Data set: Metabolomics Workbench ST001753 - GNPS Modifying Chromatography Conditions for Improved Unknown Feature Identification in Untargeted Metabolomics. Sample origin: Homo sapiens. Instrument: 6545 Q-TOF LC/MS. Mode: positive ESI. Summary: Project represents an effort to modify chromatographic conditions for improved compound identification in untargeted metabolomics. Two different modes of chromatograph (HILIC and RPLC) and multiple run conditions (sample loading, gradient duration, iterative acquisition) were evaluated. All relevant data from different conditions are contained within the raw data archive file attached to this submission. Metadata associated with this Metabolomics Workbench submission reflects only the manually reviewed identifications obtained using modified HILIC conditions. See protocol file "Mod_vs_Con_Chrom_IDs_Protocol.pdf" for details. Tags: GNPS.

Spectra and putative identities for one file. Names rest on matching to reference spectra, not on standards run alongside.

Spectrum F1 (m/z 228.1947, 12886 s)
60-100%: 81.0706 [C6H9+] 95.0861 [C7H11+]
5-25%: 57.0690 [C4H9+] 58.0294 [C2H4NO+] 67.0549 [C5H7+] 83.0855 [C6H11+] 85.0630 93.0687 [C7H9+] 109.0997 [C8H13+] 134.0686
Annotation?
Composition C13H26NO2+; not identified further. Confidence 1.00.

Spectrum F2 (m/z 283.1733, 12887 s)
60-100%: 45.0342 [C2H5O+]
25-60%: 89.0596 [C4H9O2+]
5-25%: 97.1006 [C7H13+] 177.0866 177.1111 [C8H17O4+]
0-5%: 133.0819
Best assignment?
Composition C12H27O7+; not identified further. Class: Organooxygen compounds. Possibly formed in the source. Confidence 0.99.

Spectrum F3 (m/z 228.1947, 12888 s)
60-100%: 55.0547 [C4H7+] 83.0481 [C5H7O+] 95.0851 [C7H11+]
25-60%: 45.0330 [C2H5O+] 55.0176 [C3H3O+] 83.0865 [C6H11+] 109.1011 [C8H13+]
5-25%: 57.0334 [C3H5O+] 79.0528 [C6H7+] 123.1147
Best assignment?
Composition C13H26NO2+; not identified further. Confidence 0.99.

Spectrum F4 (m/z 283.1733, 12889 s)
60-100%: 45.0342 [C2H5O+]
25-60%: 89.0594 [C4H9O2+]
5-25%: 69.0701 [C5H9+] 73.0649 [C4H9O+] 121.1028 133.0844 [C6H13O3+] 141.1296 177.0899 227.0980
0-5%: 57.0701 [C4H9+]
What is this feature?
Composition C12H27O7+; not identified further. Class: Organooxygen compounds. Possibly formed in the source. Confidence 0.99.

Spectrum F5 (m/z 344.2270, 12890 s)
60-100%: 45.0447 89.0598 [C4H9O2+ from *CCOCCO]
25-60%: 45.0341 [C2H5O+] 133.0855 [C6H13O3+ from *CCOCCOCCO]
5-25%: 46.0415 99.0427 [C5H7O2+] 210.1818 225.1124 227.2095 309.1897 [C14H29O7+ loss of H2O + NH3]
What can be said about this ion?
Best structure, with high confidence: heptaethylene glycol, OCCOCCOCCOCCOCCOCCOCCO (C14H30O8, [M+NH4]+). Class: Organooxygen compounds. Confidence 0.95.
Structure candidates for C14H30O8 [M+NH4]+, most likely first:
  heptaethylene glycol, OCCOCCOCCOCCOCCOCCOCCO (0.95)
  other (0.05)

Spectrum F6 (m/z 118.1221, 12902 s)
60-100%: 44.0500 [C2H6N+ loss of C4H10O]
25-60%: 45.0345 [C2H5O+ loss of C4H11N] 58.0654 [C3H8N+ loss of C3H8O] 59.0732 72.0810 [C4H10N+ loss of C2H6O] 74.0967 [C4H12N+ loss of C2H4O] 100.1118 [C6H14N+ loss of H2O] 118.1227 [C6H16NO+ precursor]
5-25%: 46.0658 [C2H8N+ loss of C4H8O]
Which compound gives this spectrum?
[M+H]+, C6H15NO, CCN(CC)CCO, N,N-Diethylethanolamine [level 2]. (Organic nitrogen compounds > Organonitrogen compounds)

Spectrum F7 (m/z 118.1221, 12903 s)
60-100%: 44.0502 [C2H6N+ loss of C4H10O] 72.0811 [C4H10N+ loss of C2H6O] 100.1118 [C6H14N+ loss of H2O]
25-60%: 45.0340 [C2H5O+ loss of C4H11N] 58.0649 [C3H8N+ loss of C3H8O] 59.0734 118.1233 [C6H16NO+ precursor]
5-25%: 42.0340 46.0651 [C2H8N+ loss of C4H8O] 74.0964 [C4H12N+ loss of C2H4O]
What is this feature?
N,N-Diethylethanolamine, C6H15NO, [M+H]+, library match (level 2). SMILES CCN(CC)CCO. (Organic nitrogen compounds > Organonitrogen compounds)

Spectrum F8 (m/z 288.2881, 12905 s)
60-100%: 288.2890 [C17H38NO2+ precursor]
25-60%: 106.0866
5-25%: 45.0454 57.0687 [C4H9+] 88.0753 198.1197 270.2814 [C17H36NO+ loss of H2O]
0-5%: 70.0654 71.0861 [C5H11+] 124.0838
Identity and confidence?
Composition C17H38NO2+; not identified further. Confidence 1.00.

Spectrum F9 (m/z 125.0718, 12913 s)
60-100%: 42.0346 [C2H4N+ loss of C4H5NO] 84.0443 [C4H6NO+ loss of C2H3N]
5-25%: 41.0383 [C3H5+ loss of C3H4N2O] 44.0120 [CH2NO+ loss of C5H7N] 58.0649 [C3H8N+ loss of C3HNO] 79.0537 82.0661 [C5H8N+ loss of HNCO] 107.0481 110.0826
0-5%: 43.0179 [C2H3O+ loss of C4H6N2]
Best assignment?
Composition C6H9N2O+; not identified further. Confidence 0.91.

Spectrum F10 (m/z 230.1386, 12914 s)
60-100%: 230.1389 [C12H16N5+ precursor]
5-25%: 57.0700 [C4H9+] 82.0659 [C5H8N+] 124.0854 [C6H10N3+] 148.0852 [C8H10N3+ loss of C4H6N2] 172.0862 [C10H10N3+ loss of C2H6N2] 179.0644
0-5%: 66.0337 [C4H4N+] 107.0599 [C6H7N2+] 149.0798
What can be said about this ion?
Composition C12H16N5+; not identified further. Class: Diazines. Confidence 1.00.

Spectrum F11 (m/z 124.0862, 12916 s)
60-100%: 42.0344 [C2H4N+ loss of C4H6N2] 83.0606 [C4H7N2+ loss of C2H3N] 124.0868 [C6H10N3+ precursor]
5-25%: 66.0346 [C4H4N+ loss of C2H6N2] 107.0609 [C6H7N2+ loss of NH3]
0-5%: 41.0382 [C3H5+ loss of C3H5N3] 43.0183 55.0545 [C4H7+ loss of C2H3N3] 67.0181 96.0542 [C4H6N3+ loss of C2H4]
Best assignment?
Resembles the [M+H]+ spectrum of 2,3,5-Trimethylpyrazine (Cc1cnc(C)c(C)n1, m/z 123.0917); the precursor differs by +N -CH. So [M+H]+ of C6H9N3. The formula is firmer than the structure.

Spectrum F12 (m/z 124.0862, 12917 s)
60-100%: 42.0346 [C2H4N+ loss of C4H6N2] 124.0867 [C6H10N3+ precursor]
25-60%: 83.0604 [C4H7N2+ loss of C2H3N]
5-25%: 66.0340 [C4H4N+ loss of C2H6N2] 107.0608 [C6H7N2+ loss of NH3]
0-5%: 43.0183 53.0024 58.0645 80.0483 [C5H6N+ loss of CH4N2] 94.0282
Annotation?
Composition C6H10N3+; not identified further. Possibly formed in the source. Confidence 1.00.

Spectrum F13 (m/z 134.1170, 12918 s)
60-100%: 86.0970 [C5H12N+ loss of CH4O2]
5-25%: 45.0337 [C2H5O+ loss of C4H11NO] 58.0652 [C3H8N+ loss of C3H8O2] 64.9266 68.0492 [C4H6N+ loss of C2H10O2] 106.0718 107.0573 134.1156
Identity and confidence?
C6H16NO2+; most likely C6H15NO2 as [M+H]+. No structure assigned. Confidence 0.90.

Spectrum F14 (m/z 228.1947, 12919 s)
60-100%: 81.0698 [C6H9+] 95.0859 [C7H11+] 109.1005 [C8H13+]
25-60%: 69.0699 [C5H9+] 112.8936 133.1000 [C10H13+ loss of C3H13NO2] 175.1471 [C13H19+ loss of 2 H2O + NH3]
5-25%: 100.1106 123.1156 [C9H15+] 213.1127
Annotation?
Composition C13H26NO2+; not identified further. Confidence 1.00.

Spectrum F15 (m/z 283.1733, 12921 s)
60-100%: 45.0343 [C2H5O+]
25-60%: 89.0600 [C4H9O2+ from *CCOCCO]
5-25%: 133.0818 177.0882
0-5%: 74.0594 90.0619 121.0511 [C4H9O4+]
Best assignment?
Best structure, with high confidence: Hexaethylene glycol, OCCOCCOCCOCCOCCOCCO (C12H26O7, [M+H]+). Class: Organooxygen compounds. Confidence 0.96.
Structure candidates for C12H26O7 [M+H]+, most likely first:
  Hexaethylene glycol, OCCOCCOCCOCCOCCOCCO (0.96)
  other (0.04)

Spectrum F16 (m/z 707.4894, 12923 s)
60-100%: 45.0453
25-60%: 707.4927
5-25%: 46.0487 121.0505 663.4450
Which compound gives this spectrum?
Unknown.

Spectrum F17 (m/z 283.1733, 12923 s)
60-100%: 45.0340 [C2H5O+] 89.0599 [C4H9O2+ from *CCOCCO]
5-25%: 107.0829 125.0593 [C7H9O2+] 133.0852 [C6H13O3+ from *CCOCCOCCO] 136.0698 177.0858 229.1598
0-5%: 107.0684 156.1385
What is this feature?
Best structure, with high confidence: Hexaethylene glycol, OCCOCCOCCOCCOCCOCCO (C12H26O7, [M+H]+). Class: Organooxygen compounds. Confidence 0.94.
Structure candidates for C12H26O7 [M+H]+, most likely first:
  Hexaethylene glycol, OCCOCCOCCOCCOCCOCCO (0.94)
  other (0.06)

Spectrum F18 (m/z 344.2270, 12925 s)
60-100%: 89.0599 [C4H9O2+ from *CCOCCO]
25-60%: 45.0341 [C2H5O+] 45.0443 133.0862 [C6H13O3+ from *CCOCCOCCO]
5-25%: 43.0180 [C2H3O+] 115.0728 123.1182 [C9H15+] 227.2094 275.0282 283.1765 [C12H27O7+ from *OCCOCCOCCOCCOCCOCCO]
What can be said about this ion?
Best structure, with high confidence: heptaethylene glycol, OCCOCCOCCOCCOCCOCCOCCO (C14H30O8, [M+NH4]+). Class: Organooxygen compounds. Confidence 0.94.
Structure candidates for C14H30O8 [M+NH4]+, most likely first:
  heptaethylene glycol, OCCOCCOCCOCCOCCOCCOCCO (0.94)
  other (0.06)

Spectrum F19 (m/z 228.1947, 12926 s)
60-100%: 95.0862 [C7H11+]
5-25%: 57.0686 [C4H9+] 67.0534 [C5H7+] 81.0668 85.1003 [C6H13+] 91.0520 109.1010 [C8H13+] 147.1133 151.1464 [C11H19+ loss of C2H7NO2] 175.1475 [C13H19+ loss of 2 H2O + NH3]
Which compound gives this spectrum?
Composition C13H26NO2+; not identified further. Confidence 1.00.

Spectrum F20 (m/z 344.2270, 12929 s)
60-100%: 45.0334 [C2H5O+] 45.0452 89.0603 [C4H9O2+ from *CCOCCO]
25-60%: 133.0847 [C6H13O3+ from *CCOCCOCCO]
5-25%: 46.0433 210.1842 [C13H24NO+] 255.2068 284.2951
0-5%: 177.1070 308.2743
What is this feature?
Best structure, with high confidence: heptaethylene glycol, OCCOCCOCCOCCOCCOCCOCCO (C14H30O8, [M+NH4]+). Class: Organooxygen compounds. Confidence 0.96.
Structure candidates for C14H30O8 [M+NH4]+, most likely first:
  heptaethylene glycol, OCCOCCOCCOCCOCCOCCOCCO (0.96)
  other (0.04)

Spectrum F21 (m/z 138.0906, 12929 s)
60-100%: 138.0912 [C8H12NO+ precursor]
25-60%: 121.0877
5-25%: 79.0545 [C6H7+ loss of C2H5NO] 93.0696 [C7H9+ loss of CH3NO] 95.0726 96.0793 [C6H10N+ loss of C2H2O] 120.0793 [C8H10N+ loss of H2O]
0-5%: 77.0374 [C6H5+ loss of C2H7NO] 81.0702 [C6H9+ loss of C2H3NO] 91.0553 [C7H7+ loss of CH5NO]
Best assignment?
C8H12NO+; most likely C8H11NO as [M+H]+. No structure assigned. Confidence 0.74.
Structure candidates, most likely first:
  2,4,6-Trimethylpyridine 1-oxide, Cc1cc(C)[n+]([O-])c(C)c1 as [M+H]+ (0.25)
  1-hydroxy-2,4,5-trimethylpyridin-1-ium, Cc1cc(C)[n+](O)cc1C as [M]+ (0.13)
  1-hydroxy-2,3,6-trimethylpyridin-1-ium, Cc1ccc(C)[n+](O)c1C as [M]+ (0.09)
  1-hydroxy-2,3,4-trimethylpyridin-1-ium, Cc1cc[n+](O)c(C)c1C as [M]+ (0.07)
  2,3,5-trimethyl-1-oxidopyridin-1-ium, Cc1cc(C)c(C)[n+]([O-])c1 as [M+H]+ (0.04)
  other (0.42)

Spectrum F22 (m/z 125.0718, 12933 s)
60-100%: 42.0343 [C2H4N+ loss of C4H5NO] 84.0443 [C4H6NO+ loss of C2H3N]
25-60%: 41.0392 [C3H5+ loss of C3H4N2O] 84.0627
5-25%: 56.0486 [C3H6N+ loss of C3H3NO] 83.0571 95.0496 107.0606 [C6H7N2+ loss of H2O] 108.0534 108.0799
Which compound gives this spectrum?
Composition C6H9N2O+; not identified further. Confidence 0.91.

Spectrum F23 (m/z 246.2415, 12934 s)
60-100%: 246.2406 [C14H32NO2+ precursor]
5-25%: 43.0178 [C2H3O+] 43.0539 [C3H7+] 45.0323 [C2H5O+] 57.0697 [C4H9+] 88.0734 124.0850 173.0702 228.2354
0-5%: 70.0654 [C4H8N+]
What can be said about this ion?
C14H32NO2+; most likely C14H31NO2 as [M+H]+. No structure assigned. Confidence 0.91.
Structure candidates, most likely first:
  2-[decyl(2-hydroxyethyl)amino]ethanol, CCCCCCCCCCN(CCO)CCO as [M+H]+ (0.42)
  Myristic acid, CCCCCCCCCCCCCC(=O)O as [M+NH4]+ (0.04)
  other (0.54)

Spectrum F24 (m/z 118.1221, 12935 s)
60-100%: 44.0504 [C2H6N+ loss of C4H10O] 72.0815 [C4H10N+ loss of C2H6O]
25-60%: 45.0340 [C2H5O+ loss of C4H11N] 58.0654 [C3H8N+ loss of C3H8O] 59.0732 100.1122 [C6H14N+ loss of H2O] 118.1226 [C6H16NO+ precursor]
5-25%: 46.0648 [C2H8N+ loss of C4H8O] 74.0957 [C4H12N+ loss of C2H4O]
Best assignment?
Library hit: N,N-Diethylethanolamine; C6H15NO; [M+H]+; CCN(CC)CCO. (Organic nitrogen compounds > Organonitrogen compounds)

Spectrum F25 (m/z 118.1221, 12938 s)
60-100%: 44.0502 [C2H6N+ loss of C4H10O] 58.0654 [C3H8N+ loss of C3H8O] 72.0810 [C4H10N+ loss of C2H6O] 100.1116 [C6H14N+ loss of H2O]
25-60%: 45.0337 [C2H5O+ loss of C4H11N] 59.0733 74.0969 [C4H12N+ loss of C2H4O] 118.1228 [C6H16NO+ precursor]
5-25%: 115.0531
Best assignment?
N,N-Diethylethanolamine, C6H15NO, [M+H]+, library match (level 2). SMILES CCN(CC)CCO No standard was run, so an isomer is possible. (Organonitrogen compounds)

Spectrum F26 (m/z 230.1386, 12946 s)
60-100%: 230.1388 [C12H16N5+ precursor]
25-60%: 124.0864 [C6H10N3+]
5-25%: 42.0341 [C2H4N+] 57.0699 [C4H9+] 66.0345 [C4H4N+] 90.0909 107.0592 [C6H7N2+] 148.0864 [C8H10N3+ loss of C4H6N2] 149.0809 [C7H9N4+ loss of C5H7N] 189.1089
Annotation?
Composition C12H16N5+; not identified further. Class: Diazines. Confidence 0.94.

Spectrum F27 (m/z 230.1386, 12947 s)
60-100%: 230.1394 [C12H16N5+ precursor]
25-60%: 124.0862 [C6H10N3+]
5-25%: 42.0344 [C2H4N+] 57.0696 [C4H9+] 82.0654 [C5H8N+] 107.0603 [C6H7N2+] 148.0859 [C8H10N3+ loss of C4H6N2] 149.0782 172.0862 [C10H10N3+ loss of C2H6N2] 189.1116 [C10H13N4+ loss of C2H3N]
Identity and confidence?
Composition C12H16N5+; not identified further. Class: Diazines. Confidence 0.94.

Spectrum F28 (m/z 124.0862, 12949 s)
60-100%: 42.0344 [C2H4N+ loss of C4H6N2] 83.0605 [C4H7N2+ loss of C2H3N] 124.0866 [C6H10N3+ precursor]
5-25%: 59.0600 [C2H7N2+ loss of C4H3N]
0-5%: 66.0351 107.0595
Identity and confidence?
Composition C6H10N3+; not identified further. Possibly formed in the source. Confidence 1.00.

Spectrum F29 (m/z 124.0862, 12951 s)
60-100%: 42.0346 [C2H4N+ loss of C4H6N2] 83.0609 [C4H7N2+ loss of C2H3N] 124.0871 [C6H10N3+ precursor]
5-25%: 66.0349 [C4H4N+ loss of C2H6N2] 107.0612 [C6H7N2+ loss of NH3]
0-5%: 79.0542 94.0285 96.0646
What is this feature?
Composition C6H10N3+; not identified further. Confidence 1.00.

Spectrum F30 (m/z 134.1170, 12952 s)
60-100%: 86.0969 [C5H12N+ loss of CH4O2]
5-25%: 42.0339 [C2H4N+ loss of C4H12O2] 64.9276 78.0408 80.0489 102.0906 [C5H12NO+ loss of CH4O] 107.0601 134.1159 [C6H16NO2+ precursor]
0-5%: 105.9494
Identity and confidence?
C6H16NO2+; most likely C6H15NO2 as [M+H]+. No structure assigned. Confidence 0.94.
